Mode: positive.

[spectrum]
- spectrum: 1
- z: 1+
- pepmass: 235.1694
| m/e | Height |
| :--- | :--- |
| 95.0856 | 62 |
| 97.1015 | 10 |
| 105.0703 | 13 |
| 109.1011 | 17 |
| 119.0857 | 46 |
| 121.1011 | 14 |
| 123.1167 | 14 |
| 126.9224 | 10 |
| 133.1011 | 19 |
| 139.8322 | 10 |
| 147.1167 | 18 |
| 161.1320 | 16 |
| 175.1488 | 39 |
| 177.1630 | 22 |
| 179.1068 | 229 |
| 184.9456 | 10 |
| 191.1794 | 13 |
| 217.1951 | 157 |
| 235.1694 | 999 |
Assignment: Ion C15H23O2+, likely [M+H]+ of C15H22O2; structure open. (p = 0.95). RT 0.3 min.
Fragment ions: 235.1694 C15H23O2+ precursor | 191.1794 C14H23+ (CO2 lost) | 179.1068 C11H15O2+ (C4H8 lost) | 177.1630 C13H21+ (C2H2O2 lost) | 175.1488 C13H19+ (C2H4O2 lost) | 161.1320 C12H17+ (C3H6O2 lost) | 147.1167 C11H15+ (C4H8O2 lost) | 133.1011 C10H13+ (C5H10O2 lost) | 123.1167 C9H15+ (C6H8O2 lost) | 121.1011 C9H13+ (C6H10O2 lost) | 119.0857 C9H11+ (C6H12O2 lost) | 109.1011 C8H13+ (C7H10O2 lost) | 105.0703 C8H9+ (C7H14O2 lost) | 97.1015 C7H13+ (C8H10O2 lost) | 95.0856 C7H11+ (C8H12O2 lost)
Possible structures for C15H22O2 [M+H]+ (probability): 3,5-Ditert-butyl-4-hydroxybenzaldehyde, CC(C)(C)c1cc(C=O)cc(C(C)(C)C)c1O, p=0.48 | 3,5-Di-tert-butylsalicylaldehyde, CC(C)(C)c1cc(C=O)c(O)c(C(C)(C)C)c1, p=0.07 | none of these, p=0.45

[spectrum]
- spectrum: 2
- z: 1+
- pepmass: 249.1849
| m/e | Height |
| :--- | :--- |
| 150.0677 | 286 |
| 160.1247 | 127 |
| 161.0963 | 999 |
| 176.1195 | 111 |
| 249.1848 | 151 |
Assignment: Ion formula C16H25O2+; adduct and structure open. (p = 0.96). RT 0.4 min.
Fragment ions: 249.1848 C16H25O2+ precursor | 176.1195 C12H16O+• | 161.0963 C11H13O+ (C5H12O lost) | 160.1247 C12H16+• | 150.0677 C9H10O2+•

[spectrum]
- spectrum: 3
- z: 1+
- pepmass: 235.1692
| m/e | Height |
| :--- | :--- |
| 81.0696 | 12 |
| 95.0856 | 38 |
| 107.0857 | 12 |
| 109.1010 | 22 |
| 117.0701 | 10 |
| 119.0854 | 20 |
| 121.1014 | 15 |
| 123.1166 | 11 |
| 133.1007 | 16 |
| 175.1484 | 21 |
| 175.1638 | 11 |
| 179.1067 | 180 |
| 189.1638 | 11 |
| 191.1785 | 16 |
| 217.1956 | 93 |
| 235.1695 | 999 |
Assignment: Ion C15H23O2+, likely [M+H]+ of C15H22O2; structure open. (p = 0.96). RT 0.4 min.
Fragment ions: 235.1695 C15H23O2+ precursor | 189.1638 C14H21+ (CH2O2 lost) | 179.1067 C11H15O2+ (C4H8 lost) | 175.1484 C13H19+ (C2H4O2 lost) | 133.1007 C10H13+ (C5H10O2 lost) | 123.1166 C9H15+ (C6H8O2 lost) | 121.1014 C9H13+ (C6H10O2 lost) | 119.0854 C9H11+ (C6H12O2 lost) | 117.0701 C9H9+ (C6H14O2 lost) | 109.1010 C8H13+ (C7H10O2 lost) | 107.0857 C8H11+ (C7H12O2 lost) | 95.0856 C7H11+ (C8H12O2 lost) | 81.0696 C6H9+ (C9H14O2 lost)
Possible structures for C15H22O2 [M+H]+ (probability): 3,5-Ditert-butyl-4-hydroxybenzaldehyde, CC(C)(C)c1cc(C=O)cc(C(C)(C)C)c1O, p=0.48 | 3,5-Di-tert-butylsalicylaldehyde, CC(C)(C)c1cc(C=O)c(O)c(C(C)(C)C)c1, p=0.07 | none of these, p=0.45

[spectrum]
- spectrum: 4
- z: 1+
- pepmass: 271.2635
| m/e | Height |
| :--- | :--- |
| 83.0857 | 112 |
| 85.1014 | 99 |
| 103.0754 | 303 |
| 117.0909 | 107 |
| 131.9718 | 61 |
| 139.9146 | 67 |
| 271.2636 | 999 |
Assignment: Ion C17H35O2+, likely [M+H]+ of C17H34O2; structure open. Class: Fatty Acyls. (p = 0.91). RT 0.4 min.
Fragment ions: 271.2636 C17H35O2+ precursor | 117.0909 C6H13O2+ (C11H22 lost) | 103.0754 C5H11O2+ (C12H24 lost) | 85.1014 C6H13+ (C11H22O2 lost) | 83.0857 C6H11+ (C11H24O2 lost)
Possible structures for C17H34O2 [M+H]+ (probability): Methyl hexadecanoate, CCCCCCCCCCCCCCCC(=O)OC, p=0.30 | Ethyl pentadecanoate, CCCCCCCCCCCCCCC(=O)OCC, p=0.04 | none of these, p=0.66

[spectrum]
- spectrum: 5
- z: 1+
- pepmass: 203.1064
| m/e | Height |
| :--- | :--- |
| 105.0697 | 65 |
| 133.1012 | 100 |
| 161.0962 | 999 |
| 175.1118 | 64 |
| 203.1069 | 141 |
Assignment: Ion formula C13H15O2+; adduct and structure open. (p = 1.00). RT 0.5 min.
Fragment ions: 203.1069 C13H15O2+ precursor | 175.1118 C12H15O+ (CO lost) | 161.0962 C11H13O+ (C2H2O lost) | 133.1012 C10H13+ (C3H2O2 lost) | 105.0697 C8H9+ (C5H6O2 lost)

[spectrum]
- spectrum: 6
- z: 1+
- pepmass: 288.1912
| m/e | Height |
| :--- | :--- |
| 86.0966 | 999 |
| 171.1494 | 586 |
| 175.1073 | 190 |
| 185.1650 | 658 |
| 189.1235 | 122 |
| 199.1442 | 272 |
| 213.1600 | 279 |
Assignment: Ion C13H26N3O4+, likely [M+H]+ of C13H25N3O4; structure open. Class: Polypeptides. (p = 0.99). RT 0.5 min.
Fragment ions: 213.1600 C11H21N2O2+ (C2H5NO2 lost) | 199.1442 C10H19N2O2+ (C3H7NO2 lost) | 189.1235 C8H17N2O3+ (C5H9NO lost) | 185.1650 C10H21N2O+ (C3H5NO3 lost) | 175.1073 C7H15N2O3+ (C6H11NO lost) | 171.1494 C9H19N2O+ (C4H7NO3 lost) | 86.0966 C5H12N+

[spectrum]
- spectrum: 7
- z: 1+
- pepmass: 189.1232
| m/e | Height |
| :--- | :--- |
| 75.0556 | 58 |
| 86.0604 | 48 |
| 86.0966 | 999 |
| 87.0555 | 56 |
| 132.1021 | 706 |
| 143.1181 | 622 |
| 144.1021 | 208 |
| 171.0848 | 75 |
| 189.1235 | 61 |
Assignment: Ion formula C8H17N2O3+; adduct and structure open. Class: Carboxylic acids and derivatives. (p = 1.00). RT 0.6 min.
Fragment ions: 189.1235 C8H17N2O3+ precursor | 144.1021 C7H14NO2+ (CH3NO lost) | 143.1181 C7H15N2O+ (CH2O2 lost) | 132.1021 C6H14NO2+ (C2H3NO lost) | 87.0555 C3H7N2O+ (C5H10O2 lost) | 86.0966 C5H12N+ (C3H5NO3 lost) | 86.0604 C4H8NO+ (C4H9NO2 lost) | 75.0556 C2H7N2O+ (C6H10O2 lost)

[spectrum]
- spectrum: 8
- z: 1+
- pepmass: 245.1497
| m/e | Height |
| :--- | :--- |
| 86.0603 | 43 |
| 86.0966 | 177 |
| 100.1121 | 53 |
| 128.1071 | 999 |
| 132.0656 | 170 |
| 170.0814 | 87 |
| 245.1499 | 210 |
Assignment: Ion C11H21N2O4+, likely [M+H]+ of C11H20N2O4; structure open. (p = 0.96). RT 0.7 min.
Fragment ions: 245.1499 C11H21N2O4+ precursor | 170.0814 C8H12NO3+ (C3H9NO lost) | 132.0656 C5H10NO3+ (C6H11NO lost) | 128.1071 C7H14NO+ (C4H7NO3 lost) | 100.1121 C6H14N+ (C5H7NO4 lost) | 86.0966 C5H12N+ (C6H9NO4 lost) | 86.0603 C4H8NO+ (C7H13NO3 lost)

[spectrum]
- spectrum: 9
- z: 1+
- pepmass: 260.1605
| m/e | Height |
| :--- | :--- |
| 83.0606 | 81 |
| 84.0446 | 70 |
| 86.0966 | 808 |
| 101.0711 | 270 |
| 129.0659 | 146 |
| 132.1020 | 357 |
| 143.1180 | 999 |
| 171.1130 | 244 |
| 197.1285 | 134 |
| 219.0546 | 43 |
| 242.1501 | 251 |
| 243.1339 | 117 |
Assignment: Ion C11H22N3O4+, likely [M+H]+ of C11H21N3O4; structure open. (p = 0.99). RT 0.7 min.
Fragment ions: 243.1339 C11H19N2O4+ (NH3 lost) | 242.1501 C11H20N3O3+ (H2O lost) | 197.1285 C10H17N2O2+ (CH5NO2 lost) | 171.1130 C8H15N2O2+ (C3H7NO2 lost) | 143.1180 C7H15N2O+ (C4H7NO3 lost) | 132.1020 C6H14NO2+ (C5H8N2O2 lost) | 129.0659 C5H9N2O2+ (C6H13NO2 lost) | 101.0711 C4H9N2O+ (C7H13NO3 lost) | 86.0966 C5H12N+ (C6H10N2O4 lost) | 84.0446 C4H6NO+ (C7H16N2O3 lost) | 83.0606 C4H7N2+ (C7H15NO4 lost)
Possible structures for C11H21N3O4 [M+H]+ (probability): Gln-Ile, CCC(C)C(NC(=O)C(N)CCC(N)=O)C(=O)O, p=0.13 | Gln-Leu, CC(C)CC(NC(=O)C(N)CCC(N)=O)C(=O)O, p=0.04 | none of these, p=0.83

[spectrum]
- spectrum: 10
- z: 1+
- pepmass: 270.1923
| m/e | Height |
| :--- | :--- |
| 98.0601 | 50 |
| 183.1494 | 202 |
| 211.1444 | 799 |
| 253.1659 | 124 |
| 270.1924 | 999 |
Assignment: Ion formula C12H24N5O2+; adduct and structure open. Class: Carboxylic acids and derivatives. (p = 1.00). RT 0.7 min.
Fragment ions: 270.1924 C12H24N5O2+ precursor | 253.1659 C12H21N4O2+ (NH3 lost) | 211.1444 C11H19N2O2+ (CH5N3 lost) | 183.1494 C10H19N2O+ (C2H5N3O lost) | 98.0601 C5H8NO+ (C7H16N4O lost)

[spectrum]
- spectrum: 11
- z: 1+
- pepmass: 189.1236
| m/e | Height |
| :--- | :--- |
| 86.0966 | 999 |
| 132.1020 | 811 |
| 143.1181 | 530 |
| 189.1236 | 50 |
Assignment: Ion C8H17N2O3+, likely [M+H]+ of C8H16N2O3; structure open. Class: Carboxylic acids and derivatives. (p = 0.98). RT 0.7 min.
Fragment ions: 189.1236 C8H17N2O3+ precursor | 143.1181 C7H15N2O+ (CH2O2 lost) | 132.1020 C6H14NO2+ (C2H3NO lost) | 86.0966 C5H12N+ (C3H5NO3 lost)
Possible structures for C8H16N2O3 [M+H]+ (probability): Gly-Ile, CCC(C)C(NC(=O)CN)C(=O)O, p=0.16 | Gly-Leu, CC(C)CC(NC(=O)CN)C(=O)O, p=0.12 | none of these, p=0.72

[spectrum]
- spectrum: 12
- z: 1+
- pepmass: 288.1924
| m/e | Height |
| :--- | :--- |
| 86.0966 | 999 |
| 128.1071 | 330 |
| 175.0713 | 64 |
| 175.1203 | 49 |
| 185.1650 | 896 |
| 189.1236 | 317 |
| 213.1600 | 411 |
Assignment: Ion C13H26N3O4+, likely [M+H]+ of C13H25N3O4; structure open. Class: Polypeptides. (p = 0.97). RT 0.7 min.
Fragment ions: 213.1600 C11H21N2O2+ (C2H5NO2 lost) | 189.1236 C8H17N2O3+ (C5H9NO lost) | 185.1650 C10H21N2O+ (C3H5NO3 lost) | 175.0713 C6H11N2O4+ (C7H15N lost) | 128.1071 C7H14NO+ (C6H12N2O3 lost) | 86.0966 C5H12N+

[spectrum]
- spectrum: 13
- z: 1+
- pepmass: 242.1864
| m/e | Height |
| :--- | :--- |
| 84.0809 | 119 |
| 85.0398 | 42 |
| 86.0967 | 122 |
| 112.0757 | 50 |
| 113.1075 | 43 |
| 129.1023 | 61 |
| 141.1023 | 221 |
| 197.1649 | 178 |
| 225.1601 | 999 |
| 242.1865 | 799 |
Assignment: Ion C12H24N3O2+, likely [M+H]+ of C12H23N3O2; structure open. (p = 0.74). RT 0.8 min.
Fragment ions: 242.1865 C12H24N3O2+ precursor | 225.1601 C12H21N2O2+ (NH3 lost) | 197.1649 C11H21N2O+ (CH3NO lost) | 141.1023 C7H13N2O+ (C5H11NO lost) | 129.1023 C6H13N2O+ (C6H11NO lost) | 113.1075 C6H13N2+ (C6H11NO2 lost) | 112.0757 C6H10NO+ (C6H14N2O lost) | 86.0967 C5H12N+ (C7H12N2O2 lost) | 85.0398 C3H5N2O+ (C9H19NO lost) | 84.0809 C5H10N+ (C7H14N2O2 lost)
Possible structures for C12H23N3O2 [M+H]+ (probability): 3-(4-aminobutyl)-6-(2-methylpropyl)piperazine-2,5-dione, CC(C)CC1NC(=O)C(CCCCN)NC1=O, p=0.40 | 3-(4-aminobutyl)-6-[(2S)-butan-2-yl]piperazine-2,5-dione, CCC(C)C1NC(=O)C(CCCCN)NC1=O (in silico), p=0.10 | none of these, p=0.50

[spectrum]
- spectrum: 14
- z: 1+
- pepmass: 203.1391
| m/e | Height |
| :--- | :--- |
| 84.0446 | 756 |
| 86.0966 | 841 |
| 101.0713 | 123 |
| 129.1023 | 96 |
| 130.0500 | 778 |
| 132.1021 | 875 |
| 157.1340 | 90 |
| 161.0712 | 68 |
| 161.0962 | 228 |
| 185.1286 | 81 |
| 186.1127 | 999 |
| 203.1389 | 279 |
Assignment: Ion formula C9H19N2O3+; adduct and structure open. Possibly formed in the source. (p = 1.00). RT 0.8 min.
Fragment ions: 203.1389 C9H19N2O3+ precursor | 186.1127 C9H16NO3+ (NH3 lost) | 185.1286 C9H17N2O2+ (H2O lost) | 157.1340 C8H17N2O+ (CH2O2 lost) | 132.1021 C6H14NO2+ (C3H5NO lost) | 130.0500 C5H8NO3+ (C4H11N lost) | 129.1023 C6H13N2O+ (C3H6O2 lost) | 101.0713 C4H9N2O+ (C5H10O2 lost) | 86.0966 C5H12N+ (C4H7NO3 lost) | 84.0446 C4H6NO+ (C5H13NO2 lost)

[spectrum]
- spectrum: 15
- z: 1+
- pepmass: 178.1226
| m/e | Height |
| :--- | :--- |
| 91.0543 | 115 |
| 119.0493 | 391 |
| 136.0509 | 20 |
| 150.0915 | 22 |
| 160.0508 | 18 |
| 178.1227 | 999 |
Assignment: Ion formula C11H16NO+; adduct and structure open. (p = 1.00). RT 0.8 min.
Fragment ions: 178.1227 C11H16NO+ precursor | 150.0915 C9H12NO+ (C2H4 lost) | 119.0493 C8H7O+ (C3H9N lost) | 91.0543 C7H7+ (C4H9NO lost)
Possible structures for C11H16NO [M]+ (probability): trimethyl(phenacyl)azanium, C[N+](C)(C)CC(=O)c1ccccc1, p=0.30 | none of these, p=0.70

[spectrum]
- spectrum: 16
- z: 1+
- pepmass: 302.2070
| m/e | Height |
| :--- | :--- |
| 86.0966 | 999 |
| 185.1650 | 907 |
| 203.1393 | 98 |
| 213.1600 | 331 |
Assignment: Ion C14H28N3O4+, likely [M+H]+ of C14H27N3O4; structure open. (p = 0.92). RT 0.8 min.
Fragment ions: 213.1600 C11H21N2O2+ (C3H7NO2 lost) | 203.1393 C9H19N2O3+ (C5H9NO lost) | 185.1650 C10H21N2O+ (C4H7NO3 lost) | 86.0966 C5H12N+
Possible structures for C14H27N3O4 [M+H]+ (probability): Leu-Val-Ala, CC(C)CC(N)C(=O)NC(C(=O)NC(C)C(=O)O)C(C)C, p=0.28 | Ile-Val-Ala, CCC(C)C(N)C(=O)NC(C(=O)NC(C)C(=O)O)C(C)C, p=0.14 | Val-Ile-Ala, CCC(C)C(NC(=O)C(N)C(C)C)C(=O)NC(C)C(=O)O, p=0.06 | none of these, p=0.52

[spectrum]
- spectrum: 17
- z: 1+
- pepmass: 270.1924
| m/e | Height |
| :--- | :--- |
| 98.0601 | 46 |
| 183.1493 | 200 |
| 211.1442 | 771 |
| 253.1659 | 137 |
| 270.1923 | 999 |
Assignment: Ion formula C12H24N5O2+; adduct and structure open. Class: Carboxylic acids and derivatives. (p = 1.00). RT 0.8 min.
Fragment ions: 270.1923 C12H24N5O2+ precursor | 253.1659 C12H21N4O2+ (NH3 lost) | 211.1442 C11H19N2O2+ (CH5N3 lost) | 183.1493 C10H19N2O+ (C2H5N3O lost) | 98.0601 C5H8NO+ (C7H16N4O lost)

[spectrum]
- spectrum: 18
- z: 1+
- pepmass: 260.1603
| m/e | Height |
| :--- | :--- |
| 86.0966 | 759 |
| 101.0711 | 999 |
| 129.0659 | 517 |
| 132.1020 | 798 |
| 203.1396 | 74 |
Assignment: Ion C11H22N3O4+, likely [M+H]+ of C11H21N3O4; structure open. (p = 0.99). RT 0.9 min.
Fragment ions: 203.1396 C9H19N2O3+ (C2H3NO lost) | 132.1020 C6H14NO2+ (C5H8N2O2 lost) | 129.0659 C5H9N2O2+ (C6H13NO2 lost) | 101.0711 C4H9N2O+ (C7H13NO3 lost) | 86.0966 C5H12N+ (C6H10N2O4 lost)

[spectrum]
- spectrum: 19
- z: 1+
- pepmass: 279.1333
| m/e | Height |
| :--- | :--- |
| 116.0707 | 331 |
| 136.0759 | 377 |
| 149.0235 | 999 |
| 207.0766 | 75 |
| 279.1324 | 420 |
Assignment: Ion C14H19N2O4+, likely [M+H]+ of C14H18N2O4; structure open. Class: Carboxylic acids and derivatives. (p = 0.95). RT 0.9 min.
Fragment ions: 279.1324 C14H19N2O4+ precursor | 207.0766 C10H11N2O3+ (C4H8O lost) | 149.0235 C8H5O3+ (C6H14N2O lost) | 136.0759 C8H10NO+ (C6H9NO3 lost) | 116.0707 C5H10NO2+ (C9H9NO2 lost)
Possible structures for C14H18N2O4 [M+H]+ (probability): tyrosyl-proline, NC(Cc1ccc(O)cc1)C(=O)N1CCCC1C(=O)O, p=0.30 | none of these, p=0.70

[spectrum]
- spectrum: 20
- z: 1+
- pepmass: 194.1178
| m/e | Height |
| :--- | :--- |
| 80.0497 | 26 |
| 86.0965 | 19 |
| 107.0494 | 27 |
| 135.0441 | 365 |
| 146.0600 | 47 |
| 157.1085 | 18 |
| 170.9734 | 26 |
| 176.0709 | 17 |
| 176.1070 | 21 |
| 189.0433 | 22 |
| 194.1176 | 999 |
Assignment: Ion formula C11H16NO2+; adduct and structure open. (p = 1.00). RT 0.9 min.
Fragment ions: 194.1176 C11H16NO2+ precursor | 176.1070 C11H14NO+ (H2O lost) | 146.0600 C9H8NO+ (C2H8O lost) | 135.0441 C8H7O2+ (C3H9N lost) | 107.0494 C7H7O+ (C4H9NO lost) | 86.0965 C5H12N+ (C6H4O2 lost) | 80.0497 C5H6N+ (C6H10O2 lost)
Possible structures (probability): isoproterenol, CC(C)NCC(O)c1ccc(O)c(O)c1 as [M+H-H2O]+, p=0.14 | 2-phenyl-2-(propan-2-ylamino)acetic acid, CC(C)NC(C(=O)O)c1ccccc1 as [M+H]+, p=0.06 | (4-carboxyphenyl)methyl-trimethylazanium, C[N+](C)(C)Cc1ccc(C(=O)O)cc1 as [M]+, p=0.05 | 2-phenyl-2-(propylamino)acetic acid, CCCNC(C(=O)O)c1ccccc1 as [M+H]+, p=0.04 | none of these, p=0.71

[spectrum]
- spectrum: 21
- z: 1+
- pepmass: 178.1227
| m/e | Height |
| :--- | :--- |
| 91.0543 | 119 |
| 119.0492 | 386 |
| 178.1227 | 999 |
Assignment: Ion formula C11H16NO+; adduct and structure open. (p = 1.00). RT 0.9 min.
Fragment ions: 178.1227 C11H16NO+ precursor | 119.0492 C8H7O+ (C3H9N lost) | 91.0543 C7H7+ (C4H9NO lost)
Possible structures for C11H16NO [M]+ (probability): trimethyl(phenacyl)azanium, C[N+](C)(C)CC(=O)c1ccccc1, p=0.31 | none of these, p=0.69

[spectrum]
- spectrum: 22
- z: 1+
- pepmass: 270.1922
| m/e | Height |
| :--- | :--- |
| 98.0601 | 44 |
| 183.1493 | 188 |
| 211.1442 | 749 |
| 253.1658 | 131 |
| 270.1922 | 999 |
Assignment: Ion formula C12H24N5O2+; adduct and structure open. Class: Carboxylic acids and derivatives. (p = 1.00). RT 0.9 min.
Fragment ions: 270.1922 C12H24N5O2+ precursor | 253.1658 C12H21N4O2+ (NH3 lost) | 211.1442 C11H19N2O2+ (CH5N3 lost) | 183.1493 C10H19N2O+ (C2H5N3O lost) | 98.0601 C5H8NO+ (C7H16N4O lost)

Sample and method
Species: Amycolatopsis
MS platform: Q-Exactive
Study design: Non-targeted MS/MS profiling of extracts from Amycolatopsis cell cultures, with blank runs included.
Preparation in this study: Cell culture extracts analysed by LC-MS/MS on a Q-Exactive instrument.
Material: cell culture extract
Method: Q-Exactive LC-MS/MS
Title: Amycolatopsis Extracts
